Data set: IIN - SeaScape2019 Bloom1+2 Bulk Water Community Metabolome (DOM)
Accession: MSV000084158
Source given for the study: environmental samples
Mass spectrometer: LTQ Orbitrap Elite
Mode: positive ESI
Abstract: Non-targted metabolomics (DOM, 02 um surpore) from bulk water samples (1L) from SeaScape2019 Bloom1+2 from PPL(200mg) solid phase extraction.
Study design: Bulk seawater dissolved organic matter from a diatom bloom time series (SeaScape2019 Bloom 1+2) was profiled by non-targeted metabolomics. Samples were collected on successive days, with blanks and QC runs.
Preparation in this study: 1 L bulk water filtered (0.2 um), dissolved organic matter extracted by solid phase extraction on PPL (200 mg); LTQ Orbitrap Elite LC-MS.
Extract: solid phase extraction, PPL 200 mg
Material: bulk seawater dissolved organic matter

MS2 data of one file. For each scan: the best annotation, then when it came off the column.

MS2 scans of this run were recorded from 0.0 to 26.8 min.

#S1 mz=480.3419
- major: 104.1066 [C5H14NO+]; 184.0729 [C5H15NO4P+]
- moderate: 86.0960 [C5H12N+]; 480.3441 [C24H51NO6P+ (precursor)]
- minor: 124.9995
#S2 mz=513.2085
- major: 149.0229 [C8H5O3+]; 193.0489 [C10H9O4+]; 217.0852 [C13H13O3+]; 341.0643 [C18H13O7+ (loss of C10H20O2)]; 359.0749 [C18H15O8+ (loss of C10H18O)]; 427.1373 [C23H23O8+ (loss of C5H10O)]
- moderate: 69.0695 [C5H9+]; 199.0748 [C13H11O2+]; 261.1111 [C15H17O4+]; 513.2110 [C28H33O9+ (precursor)]
#S3 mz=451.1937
- major: 69.0695 [C5H9+]; 113.0229 [C5H5O3+]; 149.0228 [C8H5O3+]; 163.0385 [C9H7O3+]; 181.0490 [C9H9O4+]; 199.0958 [C10H15O4+]; 235.0956 [C13H15O4+]; 249.1112 [C14H17O4+]; 253.1063 [C13H17O5+ (loss of C10H14O4)]; 321.1682 [C18H25O5+ (loss of C5H6O4)]
#S4 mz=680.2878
- major: 163.0386 [C9H7O3+]; 283.0807 [C13H15O7+]; 323.1122 [C16H19O7+]
- moderate: 117.0542 [C5H9O3+]; 149.0229 [C8H5O3+]; 184.0726; 189.0543 [C11H9O3+]; 207.0646 [C11H11O4+]; 323.1487 [C17H23O6+]; 369.0960 [C20H17O7+]
#S5 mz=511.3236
- major: 83.0486 [C5H7O+]; 95.0488 [C6H7O+]; 107.0854 [C8H11+]; 109.1007 [C8H13+]; 123.1164 [C9H15+]; 141.0908 [C8H13O2+]; 151.1115 [C10H15O+]; 169.0855 [C9H13O3+]; 193.1584 [C13H21O+]; 219.1377 [C14H19O2+]
#S6 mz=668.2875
- major: 149.0228 [C8H5O3+]; 235.0957 [C13H15O4+]; 237.0748 [C12H13O5+]; 335.1114 [C17H19O7+]
- moderate: 69.0694 [C5H9+]; 193.0486 [C10H9O4+]; 207.0643 [C11H11O4+]; 293.1009 [C15H17O6+]; 320.1110 [C16H18NO6+]; 321.1681 [C18H25O5+]
#S7 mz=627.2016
- major: 277.0675 [C12H14NaO6+]; 305.1001 [C16H17O6+]; 323.1487 [C17H23O6+]; 375.1414 [C20H23O7+]; 403.1714 [C20H28NaO7+]; 511.1558 [C25H28NaO10+ (loss of C5H8O3)]; 512.1599; 541.1274
- moderate: 351.1808; 438.2173
#S8 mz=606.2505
- major: 108.0802; 144.0649; 149.0229 [C8H5O3+]; 204.0860 [C8H14NO5+]; 235.0957 [C13H15O4+]; 269.0651 [C12H13O7+]; 321.1685 [C18H25O5+]; 337.1268 [C17H21O7+]; 383.1121 [C21H19O7+]; 401.1210 [C21H21O8+]
#S9 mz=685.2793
- major: 149.0228 [C8H5O3+]; 305.0984 [C14H18NaO6+]; 403.1716 [C20H28NaO7+]; 569.1985 [C28H34NaO11+ (loss of C6H12O2)]; 685.2806 [C34H46NaO13+ (precursor)]
- moderate: 193.0488 [C10H9O4+]; 207.0647 [C11H11O4+]; 404.1757; 507.1454 [C22H28NaO12+ (loss of C12H18O)]; 570.2012
#S10 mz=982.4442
- major: 69.0331 [C4H5O+]; 155.0699 [C8H11O3+]
- moderate: 87.0436 [C4H7O2+]; 173.0805 [C8H13O4+]; 241.1063 [C12H17O5+]; 259.1171 [C12H19O6+]
- minor: 191.0912; 345.1537

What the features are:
S1 (480.3419): Ion formula C24H51NO6P+; adduct and structure open. RT = 17.3 min
S2 (513.2085): Best ion formula, uncertain: C28H33O9+. RT = 17.0 min
S3 (451.1937): Ion formula C23H31O9+; adduct and structure open. RT = 17.6 min
S4 (680.2878): Ion C33H46NO14+, likely [M+NH4]+ of C33H42O14; structure open. RT = 17.6 min
S5 (511.3236): Ion C28H47O8+, likely [M+H]+ of C28H46O8; structure open. RT = 17.9 min
S6 (668.2875): Ion C32H46NO14+, likely [M+NH4]+ of C32H42O14; structure open. RT = 17.5 min
S7 (627.2016): Ion C30H36NaO13+, likely [M+Na]+ of C30H36O13; structure open. RT = 16.4 min
S8 (606.2505): Ion formula C30H40NO12+; adduct and structure open. RT = 17.0 min
S9 (685.2793): Ion C34H46NaO13+, likely [M+Na]+ of C34H46O13; structure open. RT = 17.4 min
S10 (982.4442): Ion C44H72NO23+, likely [M+NH4]+ of C44H68O23; structure open. RT = 17.9 min.
Candidates for C44H68O23 [M+NH4]+, with the chance of each: CC(O)CC(=O)OC(C)CC(=O)OC(C)CC(=O)OC(C)CC(=O)OC(C)CC(=O)OC(C)CC(=O)OC(C)CC(=O)OC(C)CC(=O)OC(C)CC(=O)OC(C)CC(=O)OC(C)CC(=O)O (in silico) (19%); something else (81%)
